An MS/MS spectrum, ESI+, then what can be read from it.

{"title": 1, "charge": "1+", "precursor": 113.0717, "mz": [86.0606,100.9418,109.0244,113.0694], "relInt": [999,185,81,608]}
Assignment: The ion is C5H9N2O+. Estimated probability 0.93. Observed at 0.9 min.
Peak assignments: 86.0606 = C4H8NO+ (HCN lost)

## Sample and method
Species: Homo sapiens
MS platform: maXis
Study design: Skin molecules were sampled by swabbing the hands of volunteers and their mobile phones to test whether traces of a person can be detected on objects. Runs cover several hand samples per volunteer plus one phone sample.
Sample metadata: clinical group: healthy; method: C18 reverse phase, ESI positive, maXis; material: hand skin swab; extract: ethanol-water (1:1)
Dataset: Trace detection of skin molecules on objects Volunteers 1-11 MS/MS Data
